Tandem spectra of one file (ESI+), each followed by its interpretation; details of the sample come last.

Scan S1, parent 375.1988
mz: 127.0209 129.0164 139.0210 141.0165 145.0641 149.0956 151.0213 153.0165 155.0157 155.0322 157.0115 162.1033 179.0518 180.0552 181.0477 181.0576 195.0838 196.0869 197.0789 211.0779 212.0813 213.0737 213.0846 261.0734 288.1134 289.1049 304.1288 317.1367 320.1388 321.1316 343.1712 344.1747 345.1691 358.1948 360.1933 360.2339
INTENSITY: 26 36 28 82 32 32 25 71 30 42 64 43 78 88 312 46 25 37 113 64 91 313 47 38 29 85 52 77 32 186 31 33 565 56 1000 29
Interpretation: No annotation. Retention time: 9.9 min.

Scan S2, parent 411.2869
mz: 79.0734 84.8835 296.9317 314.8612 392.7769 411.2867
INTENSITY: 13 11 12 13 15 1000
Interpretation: No confident match or formula. Retention time: 9.9 min.

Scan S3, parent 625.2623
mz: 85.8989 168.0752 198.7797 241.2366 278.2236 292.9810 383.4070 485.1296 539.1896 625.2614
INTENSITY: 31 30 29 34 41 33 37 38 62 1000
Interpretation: No annotation. Retention time: 10.0 min.

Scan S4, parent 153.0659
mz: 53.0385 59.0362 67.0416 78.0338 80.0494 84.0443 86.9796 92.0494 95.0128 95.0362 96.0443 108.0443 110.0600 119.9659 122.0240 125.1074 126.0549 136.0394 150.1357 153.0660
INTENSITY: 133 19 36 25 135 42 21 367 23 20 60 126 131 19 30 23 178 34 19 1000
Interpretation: Assigned ions: 126.0549 C6H8NO2+, 110.0600 C6H8NO+, 108.0443 C6H6NO+, 92.0494 C6H6N+, 80.0494 C5H6N+, 53.0385 C4H5+. [M+H]+ of C7H8N2O2: N1-Methyl-2-pyridone-5-carboxamide, Cn1cc(C(N)=O)ccc1=O, or an isomer much like it. Class: Pyridines and derivatives. Retention time: 10.3 min.
Chance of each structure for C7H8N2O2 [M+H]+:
  N1-Methyl-2-pyridone-5-carboxamide, Cn1cc(C(N)=O)ccc1=O 47%
  none of these 53%

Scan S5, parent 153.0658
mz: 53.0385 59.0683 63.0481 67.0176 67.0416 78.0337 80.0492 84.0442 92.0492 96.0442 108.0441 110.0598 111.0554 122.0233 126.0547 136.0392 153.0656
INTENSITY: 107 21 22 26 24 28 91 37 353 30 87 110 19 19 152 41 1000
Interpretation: Fragments: 92.0492 C6H6N+, 80.0492 C5H6N+, 53.0385 C4H5+. [M+H]+ of C7H8N2O2; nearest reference Cn1ccc(=O)c(C(=N)O)c1, or a close isomer. (Pyridines and derivatives). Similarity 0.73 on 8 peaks. Retention time: 10.6 min.

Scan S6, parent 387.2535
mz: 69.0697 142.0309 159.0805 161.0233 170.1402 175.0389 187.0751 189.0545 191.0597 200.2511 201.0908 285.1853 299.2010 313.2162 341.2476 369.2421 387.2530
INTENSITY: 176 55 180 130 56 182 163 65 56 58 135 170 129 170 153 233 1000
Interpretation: Tentative composition C24H35O4+. Retention time: 10.5 min.

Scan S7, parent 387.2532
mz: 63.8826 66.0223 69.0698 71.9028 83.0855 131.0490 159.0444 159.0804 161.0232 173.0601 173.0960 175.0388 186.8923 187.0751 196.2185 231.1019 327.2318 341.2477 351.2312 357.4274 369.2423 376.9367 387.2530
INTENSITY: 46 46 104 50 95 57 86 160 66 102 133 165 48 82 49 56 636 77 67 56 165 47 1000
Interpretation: The ion is C24H35O4+. Retention time: 10.4 min.

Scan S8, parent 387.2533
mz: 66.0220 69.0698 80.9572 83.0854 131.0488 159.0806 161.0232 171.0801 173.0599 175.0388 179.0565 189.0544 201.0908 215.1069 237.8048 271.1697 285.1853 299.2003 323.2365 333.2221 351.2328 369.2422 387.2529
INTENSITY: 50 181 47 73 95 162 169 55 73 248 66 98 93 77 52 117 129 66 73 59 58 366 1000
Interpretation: The ion is C24H35O4+. Retention time: 10.6 min.

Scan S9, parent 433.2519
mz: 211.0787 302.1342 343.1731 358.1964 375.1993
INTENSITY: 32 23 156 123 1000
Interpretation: Unknown. Retention time: 9.9 min.

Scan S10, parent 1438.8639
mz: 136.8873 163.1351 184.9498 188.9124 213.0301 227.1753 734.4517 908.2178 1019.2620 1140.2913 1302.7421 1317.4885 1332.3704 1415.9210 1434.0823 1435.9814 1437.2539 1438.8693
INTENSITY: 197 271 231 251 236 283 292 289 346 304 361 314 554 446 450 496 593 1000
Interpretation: Unassigned. Retention time: 10.0 min.

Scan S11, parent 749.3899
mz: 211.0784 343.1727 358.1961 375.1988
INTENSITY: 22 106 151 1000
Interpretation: Unassigned. Retention time: 9.9 min.

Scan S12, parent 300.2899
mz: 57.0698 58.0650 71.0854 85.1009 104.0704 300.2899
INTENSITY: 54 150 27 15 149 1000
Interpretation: Assigned ions: 104.0704 C4H10NO2+, 71.0854 C5H11+, 58.0650 C3H8N+, 57.0698 C4H9+. The ion is C18H38NO2+. Retention time: 10.6 min.
Chance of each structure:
  laurcetium, CCCCCCCCCCCC[N+](C)(C)CC(=O)OCC as [M]+ 6%
  carboxymethyl-dimethyl-tetradecylazanium, CCCCCCCCCCCCCC[N+](C)(C)CC(=O)O as [M+H]+ 4%
  none of these 90%

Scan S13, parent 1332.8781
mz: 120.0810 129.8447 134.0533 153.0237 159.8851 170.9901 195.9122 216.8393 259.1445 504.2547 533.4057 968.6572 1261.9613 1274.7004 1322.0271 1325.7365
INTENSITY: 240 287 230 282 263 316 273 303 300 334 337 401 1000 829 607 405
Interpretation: Unassigned. Retention time: 10.1 min.

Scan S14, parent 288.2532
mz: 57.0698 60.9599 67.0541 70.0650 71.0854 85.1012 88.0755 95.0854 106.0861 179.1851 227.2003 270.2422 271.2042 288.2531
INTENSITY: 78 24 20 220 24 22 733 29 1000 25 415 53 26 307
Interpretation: [M+H]+, C16H33NO3, CCCCCCCCCCCC(=O)N(CCO)CCO, Lauryl diethanolamide [level 2] The spectrum does not place double bonds or branches. Class: Lipids and lipid-like molecules > Fatty Acyls. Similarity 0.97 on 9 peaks. Retention time: 10.2 min.

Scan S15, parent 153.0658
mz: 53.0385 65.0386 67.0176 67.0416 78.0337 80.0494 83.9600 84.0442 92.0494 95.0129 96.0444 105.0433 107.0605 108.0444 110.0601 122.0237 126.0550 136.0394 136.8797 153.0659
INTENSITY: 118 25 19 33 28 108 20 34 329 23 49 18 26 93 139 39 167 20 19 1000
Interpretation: Fragments: 126.0550 C6H8NO2+, 110.0601 C6H8NO+, 92.0494 C6H6N+, 53.0385 C4H5+. [M+H]+ of C7H8N2O2: N1-Methyl-2-pyridone-5-carboxamide, Cn1cc(C(N)=O)ccc1=O, or an isomer much like it. Class: Pyridines and derivatives. Retention time: 10.5 min.
Chance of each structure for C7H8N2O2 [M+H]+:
  N1-Methyl-2-pyridone-5-carboxamide, Cn1cc(C(N)=O)ccc1=O 48%
  none of these 52%

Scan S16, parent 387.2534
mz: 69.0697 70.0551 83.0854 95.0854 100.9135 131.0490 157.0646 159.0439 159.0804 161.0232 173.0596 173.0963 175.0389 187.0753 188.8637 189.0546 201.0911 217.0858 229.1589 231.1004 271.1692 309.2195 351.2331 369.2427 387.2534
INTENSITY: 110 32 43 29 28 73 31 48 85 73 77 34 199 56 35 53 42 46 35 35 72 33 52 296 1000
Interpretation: Fragment formulas: 369.2427 C24H33O3+, 175.0389 C10H7O3+, 173.0596 C11H9O2+, 159.0804 C11H11O+, 131.0490 C9H7O+, 69.0697 C5H9+. The ion is C24H35O4+. Retention time: 10.6 min.

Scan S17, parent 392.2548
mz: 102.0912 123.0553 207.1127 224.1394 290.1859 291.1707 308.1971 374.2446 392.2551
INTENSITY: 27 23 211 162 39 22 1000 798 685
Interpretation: Ion C21H34N3O4+, likely [M+H]+ of C21H33N3O4; structure open. Class: Benzene and substituted derivatives. Retention time: 10.5 min.
Chance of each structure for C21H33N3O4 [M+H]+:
  CC(C)(C)C(=O)Nc1cc(NC(=O)C(C)(C)C)c(O)c(NC(=O)C(C)(C)C)c1 (in silico) 4%
  CC(C)CC(=O)Nc1cc(NC(=O)CC(C)C)c(O)c(NC(=O)CC(C)C)c1 (in silico) 4%
  CCCCC(=O)Nc1cc(NC(=O)CCCC)c(O)c(NC(=O)CCCC)c1 (in silico) 3%
  none of these 89%

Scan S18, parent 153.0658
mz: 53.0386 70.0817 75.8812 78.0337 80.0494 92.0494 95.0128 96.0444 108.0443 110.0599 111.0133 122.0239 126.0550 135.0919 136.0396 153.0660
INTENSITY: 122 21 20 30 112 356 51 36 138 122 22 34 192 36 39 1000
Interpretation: C7H8N2O2, [M+H]+: Cn1ccc(=O)c(C(=N)O)c1 or an isomer (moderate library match). Class: Organoheterocyclic compounds / Pyridines and derivatives. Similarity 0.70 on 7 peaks. Retention time: 9.9 min.

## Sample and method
Organism or sample type: Bifidobacterium longum
Mass spectrometer: Orbitrap Fusion Lumos
Preparation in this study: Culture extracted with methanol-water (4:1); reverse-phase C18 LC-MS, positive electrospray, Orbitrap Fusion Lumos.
Sample: material: culture; method: C18 reverse phase, positive ESI, Orbitrap Fusion Lumos; extract: methanol-water (4:1); time: 8 hours; treatment: GR-7 (bile salt hydrolase inhibitor) with cholic acid and deoxycholic acid
Study: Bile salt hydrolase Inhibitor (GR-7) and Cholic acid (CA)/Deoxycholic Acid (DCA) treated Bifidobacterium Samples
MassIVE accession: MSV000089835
